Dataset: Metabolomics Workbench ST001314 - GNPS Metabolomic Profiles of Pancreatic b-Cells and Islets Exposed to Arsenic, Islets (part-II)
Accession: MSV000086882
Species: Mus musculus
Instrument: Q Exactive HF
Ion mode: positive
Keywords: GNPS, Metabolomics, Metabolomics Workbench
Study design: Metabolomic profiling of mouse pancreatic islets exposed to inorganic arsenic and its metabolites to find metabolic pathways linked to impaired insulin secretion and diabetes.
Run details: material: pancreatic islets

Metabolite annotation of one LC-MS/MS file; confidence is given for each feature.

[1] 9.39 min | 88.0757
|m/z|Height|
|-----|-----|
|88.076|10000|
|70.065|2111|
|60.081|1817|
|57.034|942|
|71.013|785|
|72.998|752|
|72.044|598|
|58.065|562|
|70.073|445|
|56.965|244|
The ion is C4H10NO+.
Peak formulas, by exact mass: m/z 57.034 C3H5O+ loss of CH5N; m/z 58.065 C3H8N+ loss of CH2O; m/z 60.081 C3H10N+ loss of CO; m/z 70.065 C4H8N+ loss of H2O; m/z 72.044 C3H6NO+ loss of CH4; m/z 88.076 C4H10NO+ (precursor)

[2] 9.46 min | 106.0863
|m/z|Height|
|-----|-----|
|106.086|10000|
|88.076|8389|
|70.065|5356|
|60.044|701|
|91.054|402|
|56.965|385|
C4H11NO2, seen as [M+H]+; assigned to Diethanolamine, OCCNCCO. Class: Organonitrogen compounds.
Possible structures for C4H11NO2 [M+H]+ (probability): 0.92 Diethanolamine, OCCNCCO; 0.08 none of these
Peak formulas, by exact mass: m/z 60.044 C2H6NO+ loss of C2H6O; m/z 70.065 C4H8N+ loss of 2 H2O; m/z 88.076 C4H10NO+ loss of H2O; m/z 106.086 C4H12NO2+ (precursor)

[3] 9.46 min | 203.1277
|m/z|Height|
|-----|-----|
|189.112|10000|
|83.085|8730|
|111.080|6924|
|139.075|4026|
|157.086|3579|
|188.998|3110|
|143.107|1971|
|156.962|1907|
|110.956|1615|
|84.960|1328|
C10H19O4+; most likely C10H18O4 as [M+H]+. No structure assigned.
Peak formulas, by exact mass: m/z 83.085 C6H11+ loss of C4H8O4; m/z 111.080 C7H11O+ loss of C3H8O3; m/z 139.075 C8H11O2+ loss of C2H8O2; m/z 143.107 C8H15O2+ loss of C2H4O2; m/z 157.086 C8H13O3+ loss of C2H6O; m/z 189.112 C9H17O4+ loss of CH2

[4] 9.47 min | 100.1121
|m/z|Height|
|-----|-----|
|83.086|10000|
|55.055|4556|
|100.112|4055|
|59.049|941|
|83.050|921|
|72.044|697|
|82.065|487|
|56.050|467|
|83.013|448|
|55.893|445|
The ion is C6H14N+. Class: Organonitrogen compounds.
Peak formulas, by exact mass: m/z 55.055 C4H7+ loss of C2H7N; m/z 56.050 C3H6N+ loss of C3H8; m/z 83.086 C6H11+ loss of NH3; m/z 100.112 C6H14N+ (precursor)

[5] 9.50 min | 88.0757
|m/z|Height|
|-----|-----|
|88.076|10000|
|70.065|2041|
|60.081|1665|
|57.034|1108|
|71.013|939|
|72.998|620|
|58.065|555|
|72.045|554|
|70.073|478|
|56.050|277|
The ion is C4H10NO+.
Peak formulas, by exact mass: m/z 56.050 C3H6N+ loss of CH4O; m/z 57.034 C3H5O+ loss of CH5N; m/z 58.065 C3H8N+ loss of CH2O; m/z 60.081 C3H10N+ loss of CO; m/z 70.065 C4H8N+ loss of H2O; m/z 72.045 C3H6NO+ loss of CH4; m/z 88.076 C4H10NO+ (precursor)

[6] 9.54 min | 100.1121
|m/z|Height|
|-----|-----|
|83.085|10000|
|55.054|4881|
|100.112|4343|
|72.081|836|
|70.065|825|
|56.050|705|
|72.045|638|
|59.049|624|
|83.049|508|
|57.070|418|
The ion is C6H14N+. Class: Organonitrogen compounds.
Peak formulas, by exact mass: m/z 55.054 C4H7+ loss of C2H7N; m/z 56.050 C3H6N+ loss of C3H8; m/z 57.070 C4H9+ loss of C2H5N; m/z 70.065 C4H8N+ loss of C2H6; m/z 72.081 C4H10N+ loss of C2H4; m/z 83.085 C6H11+ loss of NH3; m/z 100.112 C6H14N+ (precursor)

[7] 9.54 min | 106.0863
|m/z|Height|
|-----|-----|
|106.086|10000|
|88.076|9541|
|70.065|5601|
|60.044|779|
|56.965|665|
C4H11NO2, seen as [M+H]+; assigned to Diethanolamine, OCCNCCO. Class: Organonitrogen compounds.
Possible structures for C4H11NO2 [M+H]+ (probability): 0.92 Diethanolamine, OCCNCCO; 0.08 none of these
Peak formulas, by exact mass: m/z 60.044 C2H6NO+ loss of C2H6O; m/z 70.065 C4H8N+ loss of 2 H2O; m/z 88.076 C4H10NO+ loss of H2O; m/z 106.086 C4H12NO2+ (precursor)

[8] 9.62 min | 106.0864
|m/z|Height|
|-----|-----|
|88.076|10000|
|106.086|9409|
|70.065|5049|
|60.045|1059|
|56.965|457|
C4H11NO2, seen as [M+H]+; assigned to Diethanolamine, OCCNCCO. Class: Organonitrogen compounds.
Possible structures for C4H11NO2 [M+H]+ (probability): 0.92 Diethanolamine, OCCNCCO; 0.08 none of these
Peak formulas, by exact mass: m/z 60.045 C2H6NO+ loss of C2H6O; m/z 70.065 C4H8N+ loss of 2 H2O; m/z 88.076 C4H10NO+ loss of H2O; m/z 106.086 C4H12NO2+ (precursor)

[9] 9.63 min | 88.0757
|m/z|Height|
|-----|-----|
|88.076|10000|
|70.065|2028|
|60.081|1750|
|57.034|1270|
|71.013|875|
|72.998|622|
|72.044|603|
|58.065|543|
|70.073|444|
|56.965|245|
The ion is C4H10NO+.
Peak formulas, by exact mass: m/z 57.034 C3H5O+ loss of CH5N; m/z 58.065 C3H8N+ loss of CH2O; m/z 60.081 C3H10N+ loss of CO; m/z 70.065 C4H8N+ loss of H2O; m/z 72.044 C3H6NO+ loss of CH4; m/z 88.076 C4H10NO+ (precursor)

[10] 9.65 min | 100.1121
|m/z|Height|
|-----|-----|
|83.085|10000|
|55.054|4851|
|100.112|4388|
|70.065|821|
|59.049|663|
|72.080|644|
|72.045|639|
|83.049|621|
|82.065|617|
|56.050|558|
The ion is C6H14N+. Class: Organonitrogen compounds.
Peak formulas, by exact mass: m/z 55.054 C4H7+ loss of C2H7N; m/z 56.050 C3H6N+ loss of C3H8; m/z 70.065 C4H8N+ loss of C2H6; m/z 72.080 C4H10N+ loss of C2H4; m/z 83.085 C6H11+ loss of NH3; m/z 100.112 C6H14N+ (precursor)

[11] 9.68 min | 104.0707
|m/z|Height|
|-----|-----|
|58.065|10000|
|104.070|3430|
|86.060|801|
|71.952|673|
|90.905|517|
C4H10NO2+; most likely C4H9NO2 as [M+H]+. No structure assigned.
Peak formulas, by exact mass: m/z 58.065 C3H8N+ loss of CH2O2; m/z 86.060 C4H8NO+ loss of H2O; m/z 104.070 C4H10NO2+ (precursor)

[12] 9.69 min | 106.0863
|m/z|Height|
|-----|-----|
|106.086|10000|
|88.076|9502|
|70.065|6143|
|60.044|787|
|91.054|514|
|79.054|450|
C4H11NO2, seen as [M+H]+; assigned to Diethanolamine, OCCNCCO. Class: Organonitrogen compounds.
Possible structures for C4H11NO2 [M+H]+ (probability): 0.92 Diethanolamine, OCCNCCO; 0.08 none of these
Peak formulas, by exact mass: m/z 60.044 C2H6NO+ loss of C2H6O; m/z 70.065 C4H8N+ loss of 2 H2O; m/z 88.076 C4H10NO+ loss of H2O; m/z 106.086 C4H12NO2+ (precursor)

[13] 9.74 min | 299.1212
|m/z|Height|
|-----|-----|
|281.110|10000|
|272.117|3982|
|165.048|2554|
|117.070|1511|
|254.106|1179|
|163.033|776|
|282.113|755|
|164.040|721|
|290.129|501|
C17H19N2OS+; most likely C17H18N2OS as [M+H]+. No structure assigned. Class: Benzimidazoles.
Possible structures for C17H18N2OS [M+H]+ (probability): 0.23 Cc1ccc2nc(SCC(C)(O)c3ccccc3)[nH]c2c1; 0.77 none of these
Peak formulas, by exact mass: m/z 117.070 C9H9+ loss of C8H10N2OS; m/z 163.033 C8H7N2S+ loss of C9H12O; m/z 165.048 C8H9N2S+ loss of C9H10O; m/z 281.110 C17H17N2S+ loss of H2O

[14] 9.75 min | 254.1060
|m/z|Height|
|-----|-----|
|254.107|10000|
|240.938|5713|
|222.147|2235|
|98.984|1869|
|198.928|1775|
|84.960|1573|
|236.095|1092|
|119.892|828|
Unassigned.

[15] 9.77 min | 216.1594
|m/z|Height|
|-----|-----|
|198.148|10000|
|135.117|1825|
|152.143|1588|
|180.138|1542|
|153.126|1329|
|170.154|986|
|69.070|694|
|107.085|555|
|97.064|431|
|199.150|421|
C11H22NO3+; most likely C11H21NO3 as [M+H]+. No structure assigned.
Possible structures for C11H21NO3 [M+H]+ (probability): 0.19 11-amino-11-oxoundecanoic acid, NC(=O)CCCCCCCCCC(=O)O (in silico); 0.03 11-amino-2-oxoundecanoic acid, NCCCCCCCCCC(=O)C(=O)O; 0.78 none of these
Peak formulas, by exact mass: m/z 69.070 C5H9+ loss of C6H13NO3; m/z 97.064 C6H9O+ loss of C5H13NO2; m/z 107.085 C8H11+ loss of C3H11NO3; m/z 135.117 C10H15+ loss of CH7NO3; m/z 152.143 C10H18N+ loss of CH2O2 + H2O; m/z 153.126 C10H17O+ loss of CH5NO2; m/z 170.154 C10H20NO+ loss of CH2O2; m/z 180.138 C11H18NO+ loss of 2 H2O; m/z 198.148 C11H20NO2+ loss of H2O

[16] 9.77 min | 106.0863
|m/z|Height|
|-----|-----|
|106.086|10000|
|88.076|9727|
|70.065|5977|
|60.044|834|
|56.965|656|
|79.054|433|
C4H11NO2, seen as [M+H]+; assigned to Diethanolamine, OCCNCCO. Class: Organonitrogen compounds.
Possible structures for C4H11NO2 [M+H]+ (probability): 0.92 Diethanolamine, OCCNCCO; 0.08 none of these
Peak formulas, by exact mass: m/z 60.044 C2H6NO+ loss of C2H6O; m/z 70.065 C4H8N+ loss of 2 H2O; m/z 88.076 C4H10NO+ loss of H2O; m/z 106.086 C4H12NO2+ (precursor)

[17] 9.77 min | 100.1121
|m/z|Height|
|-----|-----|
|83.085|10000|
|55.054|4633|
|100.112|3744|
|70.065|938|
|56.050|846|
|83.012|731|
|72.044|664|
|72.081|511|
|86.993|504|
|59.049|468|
The ion is C6H14N+. Class: Organonitrogen compounds.
Peak formulas, by exact mass: m/z 55.054 C4H7+ loss of C2H7N; m/z 56.050 C3H6N+ loss of C3H8; m/z 70.065 C4H8N+ loss of C2H6; m/z 72.081 C4H10N+ loss of C2H4; m/z 83.085 C6H11+ loss of NH3; m/z 100.112 C6H14N+ (precursor)

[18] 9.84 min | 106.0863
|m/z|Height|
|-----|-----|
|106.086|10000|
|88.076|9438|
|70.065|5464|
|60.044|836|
C4H11NO2, seen as [M+H]+; assigned to Diethanolamine, OCCNCCO. Class: Organonitrogen compounds.
Possible structures for C4H11NO2 [M+H]+ (probability): 0.92 Diethanolamine, OCCNCCO; 0.08 none of these
Peak formulas, by exact mass: m/z 60.044 C2H6NO+ loss of C2H6O; m/z 70.065 C4H8N+ loss of 2 H2O; m/z 88.076 C4H10NO+ loss of H2O; m/z 106.086 C4H12NO2+ (precursor)

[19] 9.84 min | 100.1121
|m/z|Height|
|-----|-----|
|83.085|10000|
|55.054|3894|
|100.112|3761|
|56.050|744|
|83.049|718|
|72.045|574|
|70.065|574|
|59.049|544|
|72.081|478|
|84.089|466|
The ion is C6H14N+. Class: Organonitrogen compounds.
Peak formulas, by exact mass: m/z 55.054 C4H7+ loss of C2H7N; m/z 56.050 C3H6N+ loss of C3H8; m/z 70.065 C4H8N+ loss of C2H6; m/z 72.081 C4H10N+ loss of C2H4; m/z 83.085 C6H11+ loss of NH3; m/z 100.112 C6H14N+ (precursor)

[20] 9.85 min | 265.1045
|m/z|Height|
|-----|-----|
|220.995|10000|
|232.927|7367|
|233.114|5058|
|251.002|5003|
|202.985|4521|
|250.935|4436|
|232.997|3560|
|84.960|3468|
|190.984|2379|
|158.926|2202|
No confident match or formula.
